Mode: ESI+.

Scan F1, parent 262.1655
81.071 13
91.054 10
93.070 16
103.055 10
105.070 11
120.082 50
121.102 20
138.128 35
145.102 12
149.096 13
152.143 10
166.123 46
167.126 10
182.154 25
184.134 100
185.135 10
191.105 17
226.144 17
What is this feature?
Ion C12H24NO5+, likely [M+H]+ of C12H23NO5; structure open. (p = 0.96). RT 158 s.
Peak assignments: 81.071 C6H9+ (C6H15NO5 lost); 91.054 C7H7+ (C5H17NO5 lost); 93.070 C7H9+ (C5H15NO5 lost); 103.055 C8H7+ (C4H17NO5 lost); 105.070 C8H9+ (C4H15NO5 lost); 120.082 C8H10N+ (C4H14O5 lost); 121.102 C9H13+ (C3H11NO5 lost); 138.128 C9H16N+ (C3H8O5 lost); 145.102 C11H13+ (CH11NO5 lost); 149.096 C10H13O+ (C2H11NO4 lost); 152.143 C10H18N+ (C2H6O5 lost); 166.123 C10H16NO+ (C2H8O4 lost); 182.154 C11H20NO+ (CH4O4 lost); 184.134 C10H18NO2+ (C2H6O3 lost); 226.144 C12H20NO3+ (2 H2O lost)

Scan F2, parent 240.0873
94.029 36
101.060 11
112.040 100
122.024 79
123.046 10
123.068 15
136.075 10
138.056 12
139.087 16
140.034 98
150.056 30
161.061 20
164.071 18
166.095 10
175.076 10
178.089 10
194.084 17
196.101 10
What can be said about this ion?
Ion C11H14NO5+, likely [M+H]+ of C11H13NO5; structure open. Likely class: Pyridines and derivatives. (p = 0.93). RT 22 s.
Peak assignments: 94.029 C5H4NO+ (C6H10O4 lost); 101.060 C5H9O2+ (C6H5NO3 lost); 112.040 C5H6NO2+ (C6H8O3 lost); 122.024 C6H4NO2+ (C5H10O3 lost); 123.046 C7H7O2+ (C4H7NO3 lost); 123.068 C7H9NO+•; 136.075 C8H10NO+ (C3H4O4 lost); 138.056 C7H8NO2+ (C4H6O3 lost); 140.034 C6H6NO3+ (C5H8O2 lost); 150.056 C8H8NO2+ (C3H6O3 lost); 161.061 C10H9O2+ (CH5NO3 lost); 164.071 C9H10NO2+ (C2H4O3 lost)

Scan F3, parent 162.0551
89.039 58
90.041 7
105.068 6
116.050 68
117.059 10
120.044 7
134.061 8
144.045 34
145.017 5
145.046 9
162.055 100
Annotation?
Ion C9H8NO2+, likely [M+H]+ of C9H7NO2; structure open. Likely class: Quinolines and derivatives. (p = 0.99). RT 114 s.
Peak assignments: 89.039 C7H5+ (C2H3NO2 lost); 116.050 C8H6N+ (CH2O2 lost); 117.059 C8H7N+•; 120.044 C7H6NO+ (C2H2O lost); 134.061 C8H8NO+ (CO lost); 144.045 C9H6NO+ (H2O lost); 162.055 C9H8NO2+ precursor

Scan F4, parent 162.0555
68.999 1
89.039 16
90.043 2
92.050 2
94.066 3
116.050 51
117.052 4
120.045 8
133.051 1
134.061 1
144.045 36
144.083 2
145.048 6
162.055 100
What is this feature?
The ion is C9H8NO2+. Likely class: Quinolines and derivatives. Possibly formed in the source. (p = 1.00). RT 93 s.
Peak assignments: 89.039 C7H5+ (C2H3NO2 lost); 92.050 C6H6N+ (C3H2O2 lost); 116.050 C8H6N+ (CH2O2 lost); 120.045 C7H6NO+ (C2H2O lost); 144.045 C9H6NO+ (H2O lost); 162.055 C9H8NO2+ precursor

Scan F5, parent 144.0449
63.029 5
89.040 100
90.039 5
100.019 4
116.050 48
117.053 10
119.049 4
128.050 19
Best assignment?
The ion is C9H6NO+. Possibly formed in the source. (p = 1.00). RT 94 s.
Peak assignments: 89.040 C7H5+ (C2HNO lost); 116.050 C8H6N+ (CO lost)

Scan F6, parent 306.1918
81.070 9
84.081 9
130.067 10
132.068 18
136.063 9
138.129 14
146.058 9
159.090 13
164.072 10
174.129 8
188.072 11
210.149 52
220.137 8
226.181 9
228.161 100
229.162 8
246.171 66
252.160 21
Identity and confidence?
Ion C14H28NO6+, likely [M+H]+ of C14H27NO6; structure open. (p = 0.93). RT 163 s.
Peak assignments: 81.070 C6H9+; 84.081 C5H10N+; 138.129 C9H16N+ (C5H12O6 lost); 164.072 C9H10NO2+ (C5H18O4 lost); 174.129 C12H16N+ (C2H12O6 lost); 210.149 C12H20NO2+ (C2H8O4 lost); 226.181 C13H24NO2+ (CH4O4 lost); 228.161 C12H22NO3+ (C2H6O3 lost); 246.171 C12H24NO4+ (C2H4O2 lost); 252.160 C14H22NO3+ (3 H2O lost)

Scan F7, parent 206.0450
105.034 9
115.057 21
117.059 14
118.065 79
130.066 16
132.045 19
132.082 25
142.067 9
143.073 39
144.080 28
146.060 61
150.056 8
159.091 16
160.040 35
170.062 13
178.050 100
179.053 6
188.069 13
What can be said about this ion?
Ion C10H8NO4+, likely [M+H]+ of C10H7NO4; structure open. (p = 0.98). RT 60 s.
Possible structures for C10H7NO4 [M+H]+ (probability): xanthurenic acid, O=C(O)c1cc(O)c2cccc(O)c2n1 (0.23); 3-hydroxykynurenic acid, O=C(O)c1[nH]c2ccccc2c(=O)c1O (0.03); other (0.74)
Peak assignments: 105.034 C7H5O+ (C3H3NO3 lost); 118.065 C8H8N+ (C2O4 lost); 132.045 C8H6NO+ (C2H2O3 lost); 150.056 C8H8NO2+ (C2O2 lost); 160.040 C9H6NO2+ (CH2O2 lost); 178.050 C9H8NO3+ (CO lost)

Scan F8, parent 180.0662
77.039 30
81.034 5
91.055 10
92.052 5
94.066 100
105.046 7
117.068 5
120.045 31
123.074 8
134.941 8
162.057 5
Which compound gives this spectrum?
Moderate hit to 4-Acetamidobenzoic acid, CC(=O)Nc1ccc(C(=O)O)cc1; C9H9NO3 as [M+H]+. The formula is firmer than the structure. (Benzenoids / Benzene and substituted derivatives). RT 147 s.
Peak assignments: 77.039 C6H5+ (C3H5NO3 lost); 94.066 C6H8N+ (C3H2O3 lost); 120.045 C7H6NO+ (C2H4O2 lost)

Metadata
Organism or sample type: Ceratotherium simum simum
Instrument: maXis
Preparation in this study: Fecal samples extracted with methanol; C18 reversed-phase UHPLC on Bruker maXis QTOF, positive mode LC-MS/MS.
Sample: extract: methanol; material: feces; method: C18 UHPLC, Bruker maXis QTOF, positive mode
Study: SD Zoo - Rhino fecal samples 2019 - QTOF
Keywords: rhino, transition, fecal metabolome
